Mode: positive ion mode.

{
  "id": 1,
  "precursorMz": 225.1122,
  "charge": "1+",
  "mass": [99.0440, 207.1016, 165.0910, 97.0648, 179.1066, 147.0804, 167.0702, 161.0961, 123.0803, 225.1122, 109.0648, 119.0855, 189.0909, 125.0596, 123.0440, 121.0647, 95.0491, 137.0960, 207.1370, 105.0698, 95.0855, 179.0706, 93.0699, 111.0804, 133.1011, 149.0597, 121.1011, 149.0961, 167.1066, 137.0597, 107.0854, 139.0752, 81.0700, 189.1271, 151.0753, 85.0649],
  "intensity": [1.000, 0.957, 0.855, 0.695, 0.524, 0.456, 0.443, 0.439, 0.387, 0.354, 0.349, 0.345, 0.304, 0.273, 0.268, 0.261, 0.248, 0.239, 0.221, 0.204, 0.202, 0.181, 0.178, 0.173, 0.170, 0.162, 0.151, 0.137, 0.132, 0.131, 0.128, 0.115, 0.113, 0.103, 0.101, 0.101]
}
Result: Composition C12H17O4+; not identified further. (p = 1.00). Retention time: 227 s.
Assigned peaks: 81.0700 = C6H9+ | 85.0649 = C5H9O+ | 93.0699 = C7H9+ | 95.0491 = C6H7O+ | 95.0855 = C7H11+ | 97.0648 = C6H9O+ | 99.0440 = C5H7O2+ | 105.0698 = C8H9+ | 107.0854 = C8H11+ | 109.0648 = C7H9O+ | 111.0804 = C7H11O+ | 119.0855 = C9H11+ | 123.0440 = C7H7O2+ | 137.0597 = C8H9O2+ (loss of C4H8O2) | 147.0804 = C10H11O+ (loss of C2H6O3) | 149.0597 = C9H9O2+ (loss of C3H8O2) | 151.0753 = C9H11O2+ (loss of C3H6O2) | 161.0961 = C11H13O+ (loss of CH2O2 + H2O) | 167.0702 = C9H11O3+ (loss of C3H6O) | 179.0706 = C10H11O3+ (loss of C2H6O) | 179.1066 = C11H15O2+ (loss of CH2O2) | 189.0909 = C12H13O2+ (loss of 2 H2O) | 207.1016 = C12H15O3+ (loss of H2O) | 225.1122 = C12H17O4+ precursor

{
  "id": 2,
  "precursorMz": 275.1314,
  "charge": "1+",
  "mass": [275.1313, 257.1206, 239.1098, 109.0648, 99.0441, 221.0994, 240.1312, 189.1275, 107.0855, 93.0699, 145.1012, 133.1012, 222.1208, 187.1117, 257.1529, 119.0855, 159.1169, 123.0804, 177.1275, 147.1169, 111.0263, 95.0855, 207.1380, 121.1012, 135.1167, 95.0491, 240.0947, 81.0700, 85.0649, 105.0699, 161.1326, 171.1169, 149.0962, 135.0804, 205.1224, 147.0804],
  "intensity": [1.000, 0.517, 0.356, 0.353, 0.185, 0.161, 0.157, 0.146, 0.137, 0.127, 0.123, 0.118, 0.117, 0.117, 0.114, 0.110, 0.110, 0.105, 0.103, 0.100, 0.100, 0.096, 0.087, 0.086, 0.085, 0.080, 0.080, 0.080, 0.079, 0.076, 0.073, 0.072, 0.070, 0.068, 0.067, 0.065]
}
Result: Tentative composition C13H23O4S+. (p = 0.75). Retention time: 227 s.
Assigned peaks: 81.0700 = C6H9+ | 85.0649 = C5H9O+ | 93.0699 = C7H9+ | 95.0491 = C6H7O+ | 95.0855 = C7H11+ | 99.0441 = C5H7O2+ | 105.0699 = C8H9+ | 107.0855 = C8H11+ | 109.0648 = C7H9O+ | 111.0263 = C6H7S+ | 119.0855 = C9H11+ | 135.1167 = C10H15+ | 147.0804 = C10H11O+ | 147.1169 = C11H15+ | 159.1169 = C12H15+ | 161.1326 = C12H17+ | 171.1169 = C13H15+ | 177.1275 = C12H17O+ (loss of CH6O3S) | 187.1117 = C13H15O+ (loss of H8O3S) | 189.1275 = C13H17O+ (loss of H6O3S) | 205.1224 = C13H17O2+ (loss of H6O2S) | 207.1380 = C13H19O2+ (loss of H4O2S) | 221.0994 = C13H17OS+ (loss of 3 H2O) | 239.1098 = C13H19O2S+ (loss of 2 H2O) | 257.1206 = C13H21O3S+ (loss of H2O) | 275.1313 = C13H23O4S+ precursor

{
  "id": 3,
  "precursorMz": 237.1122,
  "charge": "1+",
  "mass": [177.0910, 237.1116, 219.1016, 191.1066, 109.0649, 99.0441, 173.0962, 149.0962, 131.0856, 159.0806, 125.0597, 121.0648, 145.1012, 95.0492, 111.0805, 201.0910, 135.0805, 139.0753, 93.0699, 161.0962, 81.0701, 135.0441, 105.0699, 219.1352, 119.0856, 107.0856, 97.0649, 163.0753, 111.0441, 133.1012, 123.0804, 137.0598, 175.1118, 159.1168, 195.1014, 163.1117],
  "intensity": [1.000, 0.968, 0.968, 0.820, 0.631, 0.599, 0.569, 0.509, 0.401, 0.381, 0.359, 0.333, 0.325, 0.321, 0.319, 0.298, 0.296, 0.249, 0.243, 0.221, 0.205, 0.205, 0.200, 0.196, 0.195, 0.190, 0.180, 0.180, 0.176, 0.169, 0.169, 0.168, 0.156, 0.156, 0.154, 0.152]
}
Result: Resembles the [M+H-H2O]+ spectrum of artemisinin (CC1CCC2C(C)C(=O)OC3OC4(C)CCC1C32OO4, m/z 265.1434); the precursor differs by -C2H4. That gives C13H17O4+. The formula is firmer than the structure. Retention time: 227 s.
Assigned peaks: 81.0701 = C6H9+ | 93.0699 = C7H9+ | 95.0492 = C6H7O+ | 97.0649 = C6H9O+ | 99.0441 = C5H7O2+ | 105.0699 = C8H9+ | 107.0856 = C8H11+ | 109.0649 = C7H9O+ | 119.0856 = C9H11+ | 131.0856 = C10H11+ | 137.0598 = C8H9O2+ | 159.0806 = C11H11O+ (loss of C2H6O3) | 159.1168 = C12H15+ (loss of CH2O4) | 161.0962 = C11H13O+ (loss of C2H4O3) | 163.0753 = C10H11O2+ (loss of C3H6O2) | 163.1117 = C11H15O+ (loss of C2H2O3) | 173.0962 = C12H13O+ (loss of CH2O2 + H2O) | 177.0910 = C11H13O2+ (loss of C2H4O2) | 191.1066 = C12H15O2+ (loss of CH2O2) | 201.0910 = C13H13O2+ (loss of 2 H2O) | 219.1016 = C13H15O3+ (loss of H2O) | 237.1116 = C13H17O4+ precursor

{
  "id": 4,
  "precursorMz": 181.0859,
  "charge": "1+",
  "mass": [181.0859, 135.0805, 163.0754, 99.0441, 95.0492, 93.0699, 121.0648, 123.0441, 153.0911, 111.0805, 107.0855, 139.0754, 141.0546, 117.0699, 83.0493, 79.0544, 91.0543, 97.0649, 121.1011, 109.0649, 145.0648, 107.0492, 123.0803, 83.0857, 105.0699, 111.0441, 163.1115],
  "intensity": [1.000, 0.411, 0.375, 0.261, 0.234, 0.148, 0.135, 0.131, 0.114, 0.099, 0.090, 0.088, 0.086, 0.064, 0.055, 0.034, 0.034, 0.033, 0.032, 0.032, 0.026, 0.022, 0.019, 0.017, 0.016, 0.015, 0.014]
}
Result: Composition C10H13O3+; not identified further. (p = 1.00). Retention time: 228 s.
Assigned peaks: 79.0544 = C6H7+ | 83.0493 = C5H7O+ (loss of C5H6O2) | 83.0857 = C6H11+ (loss of C4H2O3) | 91.0543 = C7H7+ (loss of C3H6O3) | 93.0699 = C7H9+ (loss of C3H4O3) | 95.0492 = C6H7O+ (loss of C4H6O2) | 97.0649 = C6H9O+ (loss of C4H4O2) | 99.0441 = C5H7O2+ (loss of C5H6O) | 107.0492 = C7H7O+ (loss of C3H6O2) | 107.0855 = C8H11+ (loss of C2H2O3) | 109.0649 = C7H9O+ (loss of C3H4O2) | 111.0805 = C7H11O+ (loss of C3H2O2) | 117.0699 = C9H9+ (loss of CH2O2 + H2O) | 123.0441 = C7H7O2+ (loss of C3H6O) | 141.0546 = C7H9O3+ (loss of C3H4) | 145.0648 = C10H9O+ (loss of 2 H2O) | 163.0754 = C10H11O2+ (loss of H2O) | 181.0859 = C10H13O3+ precursor

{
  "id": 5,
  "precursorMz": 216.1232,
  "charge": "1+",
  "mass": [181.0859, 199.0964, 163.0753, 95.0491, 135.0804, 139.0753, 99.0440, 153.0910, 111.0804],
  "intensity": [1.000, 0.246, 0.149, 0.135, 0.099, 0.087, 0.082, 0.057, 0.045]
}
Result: C10H18NO4+; most likely C10H14O4 as [M+NH4]+. No structure assigned. (p = 0.97). Retention time: 228 s.
Assigned peaks: 95.0491 = C6H7O+ | 99.0440 = C5H7O2+ | 111.0804 = C7H11O+ | 163.0753 = C10H11O2+ (loss of 2 H2O + NH3) | 181.0859 = C10H13O3+ (loss of H2O + NH3) | 199.0964 = C10H15O4+ (loss of NH3)

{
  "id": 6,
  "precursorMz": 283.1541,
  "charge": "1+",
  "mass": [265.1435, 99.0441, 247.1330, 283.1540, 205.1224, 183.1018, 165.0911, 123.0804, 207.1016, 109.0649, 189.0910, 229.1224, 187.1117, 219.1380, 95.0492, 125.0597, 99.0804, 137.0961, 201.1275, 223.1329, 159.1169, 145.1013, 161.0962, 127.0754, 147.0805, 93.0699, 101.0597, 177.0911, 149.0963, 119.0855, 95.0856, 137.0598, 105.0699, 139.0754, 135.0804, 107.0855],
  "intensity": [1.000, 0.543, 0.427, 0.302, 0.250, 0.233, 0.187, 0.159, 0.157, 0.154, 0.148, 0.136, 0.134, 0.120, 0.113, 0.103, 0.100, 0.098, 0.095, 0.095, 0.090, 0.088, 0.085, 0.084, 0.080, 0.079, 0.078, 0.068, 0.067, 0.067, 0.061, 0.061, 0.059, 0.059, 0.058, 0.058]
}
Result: Composition C15H23O5+; not identified further. (p = 1.00). Retention time: 229 s.
Assigned peaks: 93.0699 = C7H9+ | 95.0492 = C6H7O+ | 95.0856 = C7H11+ | 99.0441 = C5H7O2+ | 99.0804 = C6H11O+ | 101.0597 = C5H9O2+ | 105.0699 = C8H9+ | 107.0855 = C8H11+ | 109.0649 = C7H9O+ | 119.0855 = C9H11+ | 137.0598 = C8H9O2+ | 147.0805 = C10H11O+ | 159.1169 = C12H15+ | 161.0962 = C11H13O+ | 177.0911 = C11H13O2+ | 183.1018 = C10H15O3+ | 187.1117 = C13H15O+ (loss of C2H8O4) | 189.0910 = C12H13O2+ (loss of C3H10O3) | 201.1275 = C14H17O+ (loss of CH6O4) | 205.1224 = C13H17O2+ (loss of C2H6O3) | 207.1016 = C12H15O3+ (loss of C3H8O2) | 219.1380 = C14H19O2+ (loss of CH2O2 + H2O) | 223.1329 = C13H19O3+ (loss of C2H4O2) | 229.1224 = C15H17O2+ (loss of 3 H2O) | 247.1330 = C15H19O3+ (loss of 2 H2O) | 265.1435 = C15H21O4+ (loss of H2O) | 283.1540 = C15H23O5+ precursor

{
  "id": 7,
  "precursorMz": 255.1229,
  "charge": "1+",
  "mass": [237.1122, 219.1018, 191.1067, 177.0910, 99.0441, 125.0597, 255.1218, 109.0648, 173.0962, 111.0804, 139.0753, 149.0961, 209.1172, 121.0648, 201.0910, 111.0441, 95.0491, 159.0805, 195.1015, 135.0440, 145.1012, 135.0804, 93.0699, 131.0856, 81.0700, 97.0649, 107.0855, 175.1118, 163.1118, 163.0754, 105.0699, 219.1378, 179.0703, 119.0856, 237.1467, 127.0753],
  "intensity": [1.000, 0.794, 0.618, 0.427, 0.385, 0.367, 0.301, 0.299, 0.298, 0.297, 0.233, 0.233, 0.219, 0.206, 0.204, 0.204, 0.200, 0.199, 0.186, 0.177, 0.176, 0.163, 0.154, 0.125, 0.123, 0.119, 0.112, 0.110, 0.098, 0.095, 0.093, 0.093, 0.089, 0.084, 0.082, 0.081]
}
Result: Composition C13H19O5+; not identified further. (p = 1.00). Retention time: 229 s.
Assigned peaks: 81.0700 = C6H9+ | 93.0699 = C7H9+ | 95.0491 = C6H7O+ | 97.0649 = C6H9O+ | 99.0441 = C5H7O2+ | 105.0699 = C8H9+ | 107.0855 = C8H11+ | 109.0648 = C7H9O+ | 111.0441 = C6H7O2+ | 111.0804 = C7H11O+ | 119.0856 = C9H11+ | 131.0856 = C10H11+ | 135.0440 = C8H7O2+ | 159.0805 = C11H11O+ (loss of C2H8O4) | 163.0754 = C10H11O2+ (loss of C3H8O3) | 163.1118 = C11H15O+ (loss of C2H4O4) | 173.0962 = C12H13O+ (loss of CH6O4) | 175.1118 = C12H15O+ (loss of CH4O4) | 177.0910 = C11H13O2+ (loss of C2H6O3) | 179.0703 = C10H11O3+ (loss of C3H8O2) | 191.1067 = C12H15O2+ (loss of CH2O2 + H2O) | 195.1015 = C11H15O3+ (loss of C2H4O2) | 201.0910 = C13H13O2+ (loss of 3 H2O) | 209.1172 = C12H17O3+ (loss of CH2O2) | 219.1018 = C13H15O3+ (loss of 2 H2O) | 237.1122 = C13H17O4+ (loss of H2O) | 255.1218 = C13H19O5+ precursor

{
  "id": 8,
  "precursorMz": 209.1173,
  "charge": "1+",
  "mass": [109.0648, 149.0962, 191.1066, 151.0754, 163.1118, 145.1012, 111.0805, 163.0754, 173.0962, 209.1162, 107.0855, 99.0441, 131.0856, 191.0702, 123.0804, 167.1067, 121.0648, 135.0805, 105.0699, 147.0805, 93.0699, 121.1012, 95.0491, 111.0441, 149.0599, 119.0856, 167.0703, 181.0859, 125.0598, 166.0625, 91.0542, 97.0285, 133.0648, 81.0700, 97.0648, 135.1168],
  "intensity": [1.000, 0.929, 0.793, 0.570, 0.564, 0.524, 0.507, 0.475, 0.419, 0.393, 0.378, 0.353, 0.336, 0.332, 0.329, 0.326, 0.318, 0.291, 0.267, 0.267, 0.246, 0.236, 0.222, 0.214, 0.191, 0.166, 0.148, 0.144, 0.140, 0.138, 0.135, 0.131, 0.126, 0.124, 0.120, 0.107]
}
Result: Composition C12H17O3+; not identified further. (p = 1.00) Possibly an in-source product of scan 7. Retention time: 229 s.
Assigned peaks: 81.0700 = C6H9+ | 91.0542 = C7H7+ | 93.0699 = C7H9+ | 95.0491 = C6H7O+ | 97.0285 = C5H5O2+ | 97.0648 = C6H9O+ | 99.0441 = C5H7O2+ | 105.0699 = C8H9+ | 107.0855 = C8H11+ | 109.0648 = C7H9O+ | 111.0441 = C6H7O2+ (loss of C6H10O) | 111.0805 = C7H11O+ (loss of C5H6O2) | 119.0856 = C9H11+ (loss of C3H6O3) | 131.0856 = C10H11+ (loss of C2H6O3) | 133.0648 = C9H9O+ (loss of C3H8O2) | 135.1168 = C10H15+ (loss of C2H2O3) | 147.0805 = C10H11O+ (loss of C2H6O2) | 149.0599 = C9H9O2+ (loss of C3H8O) | 151.0754 = C9H11O2+ (loss of C3H6O) | 163.0754 = C10H11O2+ (loss of C2H6O) | 163.1118 = C11H15O+ (loss of CH2O2) | 166.0625 = C9H10O3+• | 167.0703 = C9H11O3+ (loss of C3H6) | 173.0962 = C12H13O+ (loss of 2 H2O) | 181.0859 = C10H13O3+ (loss of C2H4) | 191.1066 = C12H15O2+ (loss of H2O) | 209.1162 = C12H17O3+ precursor

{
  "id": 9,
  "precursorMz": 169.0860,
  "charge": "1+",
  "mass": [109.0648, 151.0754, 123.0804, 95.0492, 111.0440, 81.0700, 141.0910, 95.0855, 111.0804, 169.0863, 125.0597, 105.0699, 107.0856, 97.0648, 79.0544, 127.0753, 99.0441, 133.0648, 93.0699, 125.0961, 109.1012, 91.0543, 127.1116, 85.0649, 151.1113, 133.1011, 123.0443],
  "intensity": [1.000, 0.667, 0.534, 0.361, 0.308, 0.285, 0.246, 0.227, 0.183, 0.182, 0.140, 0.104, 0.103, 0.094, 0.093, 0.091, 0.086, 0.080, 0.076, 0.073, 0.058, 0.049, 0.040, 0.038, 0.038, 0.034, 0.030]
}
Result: Composition C9H13O3+; not identified further. (p = 1.00). Retention time: 231 s.
Assigned peaks: 79.0544 = C6H7+ (loss of C3H6O3) | 81.0700 = C6H9+ (loss of C3H4O3) | 91.0543 = C7H7+ (loss of C2H6O3) | 93.0699 = C7H9+ (loss of C2H4O3) | 95.0492 = C6H7O+ (loss of C3H6O2) | 95.0855 = C7H11+ (loss of C2H2O3) | 97.0648 = C6H9O+ (loss of C3H4O2) | 99.0441 = C5H7O2+ (loss of C4H6O) | 105.0699 = C8H9+ (loss of CH2O2 + H2O) | 107.0856 = C8H11+ (loss of CH2O3) | 109.0648 = C7H9O+ (loss of C2H4O2) | 111.0440 = C6H7O2+ (loss of C3H6O) | 111.0804 = C7H11O+ (loss of C2H2O2) | 133.0648 = C9H9O+ (loss of 2 H2O) | 141.0910 = C8H13O2+ (loss of CO) | 151.0754 = C9H11O2+ (loss of H2O) | 169.0863 = C9H13O3+ precursor

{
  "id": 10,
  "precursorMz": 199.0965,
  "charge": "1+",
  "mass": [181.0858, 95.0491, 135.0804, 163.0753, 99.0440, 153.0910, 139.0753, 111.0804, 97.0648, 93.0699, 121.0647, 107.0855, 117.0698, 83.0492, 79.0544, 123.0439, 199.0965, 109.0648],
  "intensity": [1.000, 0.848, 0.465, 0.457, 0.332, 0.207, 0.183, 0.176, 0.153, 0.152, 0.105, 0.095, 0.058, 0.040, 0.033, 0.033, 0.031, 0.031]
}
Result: Composition C10H15O4+; not identified further. (p = 1.00). Retention time: 231 s.
Assigned peaks: 83.0492 = C5H7O+ | 93.0699 = C7H9+ | 95.0491 = C6H7O+ | 97.0648 = C6H9O+ | 99.0440 = C5H7O2+ | 107.0855 = C8H11+ (loss of C2H4O4) | 111.0804 = C7H11O+ (loss of C3H4O3) | 117.0698 = C9H9+ (loss of CH6O4) | 163.0753 = C10H11O2+ (loss of 2 H2O) | 181.0858 = C10H13O3+ (loss of H2O) | 199.0965 = C10H15O4+ precursor

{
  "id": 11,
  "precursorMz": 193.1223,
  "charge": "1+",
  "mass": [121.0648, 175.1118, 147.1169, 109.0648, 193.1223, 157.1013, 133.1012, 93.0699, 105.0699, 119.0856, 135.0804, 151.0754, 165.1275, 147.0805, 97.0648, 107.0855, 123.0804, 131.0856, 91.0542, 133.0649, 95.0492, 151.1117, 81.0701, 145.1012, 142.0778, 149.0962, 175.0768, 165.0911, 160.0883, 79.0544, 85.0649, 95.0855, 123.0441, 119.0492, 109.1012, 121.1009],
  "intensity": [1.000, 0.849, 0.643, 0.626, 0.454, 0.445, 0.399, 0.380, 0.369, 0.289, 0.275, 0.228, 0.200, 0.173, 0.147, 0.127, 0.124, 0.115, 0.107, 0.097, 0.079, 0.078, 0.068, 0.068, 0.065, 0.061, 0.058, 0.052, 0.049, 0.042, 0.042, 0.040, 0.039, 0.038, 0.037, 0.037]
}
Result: Composition C12H17O2+; not identified further. (p = 1.00). Retention time: 231 s.
Assigned peaks: 79.0544 = C6H7+ | 81.0701 = C6H9+ | 85.0649 = C5H9O+ | 91.0542 = C7H7+ | 93.0699 = C7H9+ | 95.0492 = C6H7O+ (loss of C6H10O) | 97.0648 = C6H9O+ (loss of C6H8O) | 105.0699 = C8H9+ (loss of C4H8O2) | 107.0855 = C8H11+ (loss of C4H6O2) | 109.0648 = C7H9O+ (loss of C5H8O) | 119.0856 = C9H11+ (loss of C3H6O2) | 131.0856 = C10H11+ (loss of C2H6O2) | 133.0649 = C9H9O+ (loss of C3H8O) | 147.0805 = C10H11O+ (loss of C2H6O) | 147.1169 = C11H15+ (loss of CH2O2) | 151.0754 = C9H11O2+ (loss of C3H6) | 151.1117 = C10H15O+ (loss of C2H2O) | 157.1013 = C12H13+ (loss of 2 H2O) | 165.1275 = C11H17O+ (loss of CO) | 175.1118 = C12H15O+ (loss of H2O) | 193.1223 = C12H17O2+ precursor

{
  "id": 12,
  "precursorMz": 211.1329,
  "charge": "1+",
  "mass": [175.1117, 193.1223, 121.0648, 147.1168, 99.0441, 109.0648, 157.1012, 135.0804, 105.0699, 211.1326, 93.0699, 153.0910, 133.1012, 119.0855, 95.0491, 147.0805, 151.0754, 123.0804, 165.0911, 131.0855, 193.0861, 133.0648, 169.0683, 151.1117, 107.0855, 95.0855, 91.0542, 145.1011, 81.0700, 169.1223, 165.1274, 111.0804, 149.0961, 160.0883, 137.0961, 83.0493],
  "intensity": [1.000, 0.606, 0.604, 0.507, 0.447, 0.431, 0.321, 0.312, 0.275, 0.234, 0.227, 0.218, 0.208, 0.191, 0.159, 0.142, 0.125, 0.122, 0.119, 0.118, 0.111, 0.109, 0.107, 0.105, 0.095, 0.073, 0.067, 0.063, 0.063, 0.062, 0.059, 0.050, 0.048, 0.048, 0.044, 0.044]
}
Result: Composition C12H19O3+; not identified further. (p = 1.00). Retention time: 232 s.
Assigned peaks: 81.0700 = C6H9+ | 83.0493 = C5H7O+ | 91.0542 = C7H7+ | 93.0699 = C7H9+ | 95.0491 = C6H7O+ | 95.0855 = C7H11+ | 99.0441 = C5H7O2+ | 105.0699 = C8H9+ | 107.0855 = C8H11+ | 109.0648 = C7H9O+ | 111.0804 = C7H11O+ | 119.0855 = C9H11+ (loss of C3H8O3) | 131.0855 = C10H11+ (loss of C2H8O3) | 133.0648 = C9H9O+ (loss of C3H10O2) | 147.0805 = C10H11O+ (loss of C2H8O2) | 147.1168 = C11H15+ (loss of CH2O2 + H2O) | 151.0754 = C9H11O2+ (loss of C3H8O) | 151.1117 = C10H15O+ (loss of C2H4O2) | 157.1012 = C12H13+ (loss of 3 H2O) | 165.1274 = C11H17O+ (loss of CH2O2) | 169.1223 = C10H17O2+ (loss of C2H2O) | 175.1117 = C12H15O+ (loss of 2 H2O) | 193.1223 = C12H17O2+ (loss of H2O) | 211.1326 = C12H19O3+ precursor

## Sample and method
Source given for the study: environmental samples
Mass spectrometer: Q Exactive
Study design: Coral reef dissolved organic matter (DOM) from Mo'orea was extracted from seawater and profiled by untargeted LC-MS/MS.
Material: seawater DOM (PPL extract)
Method: Q Exactive LC-MS/MS, PPL extract
Setting: coral reef, Mo'orea
Title: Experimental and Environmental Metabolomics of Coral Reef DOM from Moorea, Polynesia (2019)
